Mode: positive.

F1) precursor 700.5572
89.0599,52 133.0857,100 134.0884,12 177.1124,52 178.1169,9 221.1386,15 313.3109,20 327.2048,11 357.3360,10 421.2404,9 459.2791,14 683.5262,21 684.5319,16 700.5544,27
Ion C36H78NO11+, likely [M+NH4]+ of C36H74O11; structure open. Class: Organooxygen compounds. Estimated probability 0.96. Retention 468 s.
Chance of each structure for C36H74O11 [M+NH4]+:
CCCCCCCCCCCCCCCCOCCOCCOCCOCCOCCOCCOCCOCCOCCOCCO 44%
not listed 56%
Peak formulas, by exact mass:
89.0599 = C4H9O2+
133.0857 = C6H13O3+
221.1386 = C10H21O5+
313.3109 = C20H41O2+
327.2048 = C17H29NO5+•
357.3360 = C22H45O3+
459.2791 = C20H43O11+
683.5262 = C36H75O11+ (loss of NH3)
700.5544 = precursor

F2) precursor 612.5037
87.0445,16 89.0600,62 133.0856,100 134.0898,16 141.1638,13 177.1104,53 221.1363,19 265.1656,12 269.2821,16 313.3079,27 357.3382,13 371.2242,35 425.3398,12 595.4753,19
Ion C32H70NO9+, likely [M+NH4]+ of C32H66O9; structure open. Estimated probability 0.91. Retention 471 s.
Chance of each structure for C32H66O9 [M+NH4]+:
CCCCCCCCCCCCCCCCOCCOCCOCCOCCOCCOCCOCCOCCO 48%
not listed 52%
Peak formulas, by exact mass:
87.0445 = C4H7O2+
141.1638 = C10H21+
265.1656 = C12H25O6+
595.4753 = C32H67O9+ (loss of NH3)

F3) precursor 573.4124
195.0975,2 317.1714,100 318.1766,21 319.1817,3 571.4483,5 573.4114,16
Ion C33H58NaO6+, likely [M+Na]+ of C33H58O6; structure open. Estimated probability 0.90. Retention 516 s.
Peak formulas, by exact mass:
317.1714 = C17H26NaO4+
573.4114 = precursor

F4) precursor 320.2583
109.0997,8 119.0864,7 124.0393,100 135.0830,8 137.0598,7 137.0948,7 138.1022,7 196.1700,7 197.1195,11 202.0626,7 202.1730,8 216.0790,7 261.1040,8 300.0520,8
Ion formula C20H34NO2+; adduct and structure open. Estimated probability 0.93. Retention 212 s.
Peak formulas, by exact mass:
119.0864 = C9H11+
124.0393 = C6H6NO2+
137.0598 = C8H9O2+
196.1700 = C12H22NO+

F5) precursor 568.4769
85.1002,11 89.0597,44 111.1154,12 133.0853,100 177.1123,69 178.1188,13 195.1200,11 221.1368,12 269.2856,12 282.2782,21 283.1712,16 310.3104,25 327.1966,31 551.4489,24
Ion formula C30H66NO8+; adduct and structure open. Estimated probability 0.99. Retention 471 s.
Peak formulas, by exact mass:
85.1002 = C6H13+
269.2856 = C18H37O+
282.2782 = C18H36NO+
310.3104 = C20H40NO+
551.4489 = C30H63O8+ (loss of NH3)

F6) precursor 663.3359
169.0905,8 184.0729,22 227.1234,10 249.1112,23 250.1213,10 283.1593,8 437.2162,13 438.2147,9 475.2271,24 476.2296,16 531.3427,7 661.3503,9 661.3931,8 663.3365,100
Unknown. Retention 333 s.

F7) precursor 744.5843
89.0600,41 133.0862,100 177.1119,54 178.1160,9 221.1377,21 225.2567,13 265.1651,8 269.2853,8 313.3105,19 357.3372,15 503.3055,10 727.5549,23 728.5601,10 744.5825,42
Ion C38H82NO12+, likely [M+NH4]+ of C38H78O12; structure open. Estimated probability 0.97. Retention 466 s.
Chance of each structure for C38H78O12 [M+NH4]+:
CCCCCCCCCCCCCCCCOCCOCCOCCOCCOCCOCCOCCOCCOCCOCCOCCO 43%
not listed 57%
Peak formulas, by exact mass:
89.0600 = C4H9O2+
133.0862 = C6H13O3+
221.1377 = C10H21O5+
225.2567 = C16H33+
265.1651 = C12H25O6+
269.2853 = C18H37O+
313.3105 = C20H41O2+
357.3372 = C22H45O3+
503.3055 = C22H47O12+
727.5549 = C38H79O12+ (loss of NH3)
744.5825 = precursor

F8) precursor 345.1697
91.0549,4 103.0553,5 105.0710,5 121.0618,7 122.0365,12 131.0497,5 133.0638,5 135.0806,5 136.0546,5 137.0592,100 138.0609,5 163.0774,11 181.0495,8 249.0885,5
Ion formula C20H25O5+; adduct and structure open. Estimated probability 0.99. Retention 179 s.
Peak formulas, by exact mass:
91.0549 = C7H7+
103.0553 = C8H7+
122.0365 = C7H6O2+•
131.0497 = C9H7O+
133.0638 = C9H9O+
135.0806 = C9H11O+
137.0592 = C8H9O2+
181.0495 = C9H9O4+

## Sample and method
Source: Homo sapiens
Acquired on: maXis
Material: hand skin swab
Side: Left
Time: lab visit
Clinical group: transplant recipients, chronic illness
Method: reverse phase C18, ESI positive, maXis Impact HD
Extract: methanol 100%
Treatment: immunosuppressant therapy after organ transplant
Dataset: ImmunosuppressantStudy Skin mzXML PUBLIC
